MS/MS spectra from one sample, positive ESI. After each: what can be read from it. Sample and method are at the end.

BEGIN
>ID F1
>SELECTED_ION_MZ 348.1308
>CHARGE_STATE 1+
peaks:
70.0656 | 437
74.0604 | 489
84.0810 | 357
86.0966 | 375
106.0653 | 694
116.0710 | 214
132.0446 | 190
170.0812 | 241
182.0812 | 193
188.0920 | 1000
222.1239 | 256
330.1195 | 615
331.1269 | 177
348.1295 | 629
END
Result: Best ion formula, uncertain: C15H18N5O5+. This ion alone may not settle the call. (p = 0.69). It comes off at 2.1 min.
Peaks:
70.0656 C4H8N+
74.0604 C3H8NO+
84.0810 C5H10N+
86.0966 C5H12N+
106.0653 C7H8N+
116.0710 C5H10NO2+
132.0446 C8H6NO+
170.0812 C8H12NO3+
182.0812 C9H12NO3+
188.0920 C8H14NO4+
222.1239 C11H16N3O2+
330.1195 C15H16N5O4+
348.1295 C15H18N5O5+ precursor

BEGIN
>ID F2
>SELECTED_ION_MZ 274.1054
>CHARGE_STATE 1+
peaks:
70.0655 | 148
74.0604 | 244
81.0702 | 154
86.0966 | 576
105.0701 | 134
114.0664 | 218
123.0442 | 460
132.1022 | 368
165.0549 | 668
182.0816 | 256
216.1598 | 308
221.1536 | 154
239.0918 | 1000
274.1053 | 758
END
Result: Ion C13H17NNaO4+, likely [M+Na]+ of C13H17NO4; structure open. Class: Carboxylic acids and derivatives. This ion alone may not settle the call. (p = 0.91). It comes off at 2.1 min.
Peaks:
70.0655 C4H8N+
74.0604 C3H8NO+
81.0702 C6H9+
86.0966 C5H12N+
105.0701 C8H9+
123.0442 C7H7O2+
132.1022 C6H14NO2+
165.0549 C9H9O3+
182.0816 C9H12NO3+
274.1053 C13H17NNaO4+ precursor

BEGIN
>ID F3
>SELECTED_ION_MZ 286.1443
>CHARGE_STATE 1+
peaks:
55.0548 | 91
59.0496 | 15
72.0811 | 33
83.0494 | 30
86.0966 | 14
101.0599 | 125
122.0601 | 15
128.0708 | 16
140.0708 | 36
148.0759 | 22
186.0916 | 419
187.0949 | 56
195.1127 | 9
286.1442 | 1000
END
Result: Composition C17H20NO3+; not identified further. (p = 1.00). It comes off at 2.1 min.
Peaks:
55.0548 C4H7+
72.0811 C4H10N+
83.0494 C5H7O+
101.0599 C5H9O2+
140.0708 C7H10NO2+
148.0759 C9H10NO+
186.0916 C12H12NO+
286.1442 C17H20NO3+ precursor

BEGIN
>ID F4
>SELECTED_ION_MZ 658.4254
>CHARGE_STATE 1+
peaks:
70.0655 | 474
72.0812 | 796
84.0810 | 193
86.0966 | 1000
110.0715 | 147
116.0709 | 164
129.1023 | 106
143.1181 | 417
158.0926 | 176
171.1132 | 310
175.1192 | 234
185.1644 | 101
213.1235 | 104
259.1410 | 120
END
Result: Ion C29H56N9O8+, likely [M+H]+ of C29H55N9O8; structure open. (p = 0.95). It comes off at 2.1 min.
Peaks:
70.0655 C4H8N+
72.0812 C4H10N+
84.0810 C5H10N+
86.0966 C5H12N+
110.0715 C5H8N3+
116.0709 C5H10NO2+
129.1023 C6H13N2O+
143.1181 C7H15N2O+
158.0926 C6H12N3O2+
171.1132 C8H15N2O2+
175.1192 C6H15N4O2+
185.1644 C10H21N2O+
213.1235 C10H17N2O3+

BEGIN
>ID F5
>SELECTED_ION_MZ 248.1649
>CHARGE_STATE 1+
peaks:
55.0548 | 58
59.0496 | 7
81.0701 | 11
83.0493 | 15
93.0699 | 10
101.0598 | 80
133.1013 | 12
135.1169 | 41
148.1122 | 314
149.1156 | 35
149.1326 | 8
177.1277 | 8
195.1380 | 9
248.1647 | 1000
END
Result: Composition C15H22NO2+; not identified further. (p = 0.99). It comes off at 2.2 min.
Peaks:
55.0548 C4H7+
83.0493 C5H7O+
101.0598 C5H9O2+
135.1169 C10H15+
148.1122 C10H14N+
248.1647 C15H22NO2+ precursor

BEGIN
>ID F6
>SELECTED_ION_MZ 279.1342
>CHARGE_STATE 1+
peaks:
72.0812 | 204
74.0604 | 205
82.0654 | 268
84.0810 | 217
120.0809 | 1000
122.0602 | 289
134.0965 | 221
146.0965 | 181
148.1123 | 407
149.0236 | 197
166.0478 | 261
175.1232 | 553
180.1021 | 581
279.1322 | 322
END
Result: Best ion formula, uncertain: C14H19N2O4+. This ion alone may not settle the call. (p = 0.68). It comes off at 2.3 min.
Peaks:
72.0812 C4H10N+
74.0604 C3H8NO+
82.0654 C5H8N+
84.0810 C5H10N+
120.0809 C8H10N+
122.0602 C7H8NO+
134.0965 C9H12N+
146.0965 C10H12N+
148.1123 C10H14N+
149.0236 C8H5O3+
175.1232 C11H15N2+
180.1021 C10H14NO2+
279.1322 C14H19N2O4+ precursor

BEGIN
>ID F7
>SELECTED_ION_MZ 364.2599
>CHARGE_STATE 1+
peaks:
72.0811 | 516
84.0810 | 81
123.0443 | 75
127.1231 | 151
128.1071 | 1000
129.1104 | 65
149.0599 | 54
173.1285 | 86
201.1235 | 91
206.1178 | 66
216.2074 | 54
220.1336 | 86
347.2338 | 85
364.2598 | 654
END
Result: Ion C20H34N3O3+, likely [M+H]+ of C20H33N3O3; structure open. (p = 0.72). It comes off at 2.4 min.
Peaks:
72.0811 C4H10N+
84.0810 C5H10N+
123.0443 C7H7O2+
127.1231 C7H15N2+
128.1071 C7H14NO+
149.0599 C9H9O2+
173.1285 C8H17N2O2+
201.1235 C9H17N2O3+
206.1178 C12H16NO2+
216.2074 C11H26N3O+
220.1336 C13H18NO2+
347.2338 C20H31N2O3+
364.2598 C20H34N3O3+ precursor

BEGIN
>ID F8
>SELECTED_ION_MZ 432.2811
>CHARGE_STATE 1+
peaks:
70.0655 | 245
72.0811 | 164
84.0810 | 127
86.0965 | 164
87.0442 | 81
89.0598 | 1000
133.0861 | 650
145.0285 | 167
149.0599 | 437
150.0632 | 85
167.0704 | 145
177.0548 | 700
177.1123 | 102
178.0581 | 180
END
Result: Composition C18H42NO10+; not identified further. Class: Organooxygen compounds. (p = 0.92). It comes off at 2.4 min.
Peaks:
87.0442 C4H7O2+
89.0598 C4H9O2+
133.0861 C6H13O3+
145.0285 C9H5O2+
149.0599 C9H9O2+
167.0704 C9H11O3+
177.0548 C10H9O3+
177.1123 C8H17O4+

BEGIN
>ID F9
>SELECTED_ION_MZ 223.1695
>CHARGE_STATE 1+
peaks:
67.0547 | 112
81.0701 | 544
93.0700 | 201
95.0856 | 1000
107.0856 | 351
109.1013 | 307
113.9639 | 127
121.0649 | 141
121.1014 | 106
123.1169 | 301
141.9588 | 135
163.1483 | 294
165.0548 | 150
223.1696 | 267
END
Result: Composition C14H23O2+; not identified further. (p = 0.99). It comes off at 2.4 min.
Peaks:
67.0547 C5H7+
81.0701 C6H9+
93.0700 C7H9+
95.0856 C7H11+
107.0856 C8H11+
109.1013 C8H13+
121.0649 C8H9O+
123.1169 C9H15+
163.1483 C12H19+
223.1696 C14H23O2+ precursor

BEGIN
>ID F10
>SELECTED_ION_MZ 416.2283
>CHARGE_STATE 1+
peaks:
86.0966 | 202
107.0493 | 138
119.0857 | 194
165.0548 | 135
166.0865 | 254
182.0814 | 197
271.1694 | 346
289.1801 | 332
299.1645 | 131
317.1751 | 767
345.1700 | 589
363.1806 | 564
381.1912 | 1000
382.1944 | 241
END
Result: Composition C20H34NO8+; not identified further. (p = 0.99). It comes off at 2.4 min.
Peaks:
107.0493 C7H7O+
119.0857 C9H11+
165.0548 C9H9O3+
166.0865 C9H12NO2+
182.0814 C9H12NO3+
271.1694 C18H23O2+
289.1801 C18H25O3+
299.1645 C19H23O3+
317.1751 C19H25O4+
345.1700 C20H25O5+
363.1806 C20H27O6+
381.1912 C20H29O7+

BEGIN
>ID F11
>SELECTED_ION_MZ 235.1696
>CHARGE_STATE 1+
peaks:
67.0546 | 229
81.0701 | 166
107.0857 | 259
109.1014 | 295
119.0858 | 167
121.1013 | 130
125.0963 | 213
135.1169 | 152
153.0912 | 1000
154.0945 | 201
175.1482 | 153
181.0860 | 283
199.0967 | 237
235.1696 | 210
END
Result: Composition C15H23O2+; not identified further. (p = 1.00). It comes off at 2.4 min.
Peaks:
67.0546 C5H7+
81.0701 C6H9+
107.0857 C8H11+
109.1014 C8H13+
119.0858 C9H11+
125.0963 C8H13O+
135.1169 C10H15+
153.0912 C9H13O2+
175.1482 C13H19+
235.1696 C15H23O2+ precursor

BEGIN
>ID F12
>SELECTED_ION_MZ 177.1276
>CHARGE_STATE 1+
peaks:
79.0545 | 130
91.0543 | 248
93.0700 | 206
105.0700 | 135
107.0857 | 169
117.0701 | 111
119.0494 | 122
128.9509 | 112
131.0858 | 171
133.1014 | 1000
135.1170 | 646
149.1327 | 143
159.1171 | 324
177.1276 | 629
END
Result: Composition C12H17O+; not identified further. (p = 1.00). It comes off at 2.5 min.
Peaks:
79.0545 C6H7+
91.0543 C7H7+
93.0700 C7H9+
105.0700 C8H9+
107.0857 C8H11+
117.0701 C9H9+
119.0494 C8H7O+
131.0858 C10H11+
133.1014 C10H13+
135.1170 C10H15+
149.1327 C11H17+
159.1171 C12H15+
177.1276 C12H17O+ precursor

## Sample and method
Organism: Mus musculus
Mass spectrometer: Q Exactive
Material: feces
Method: C18 positive mode DDA Q Exactive
Data set: Maternal Infant Mouse Antibiotics
Keywords: antibiotics, milk
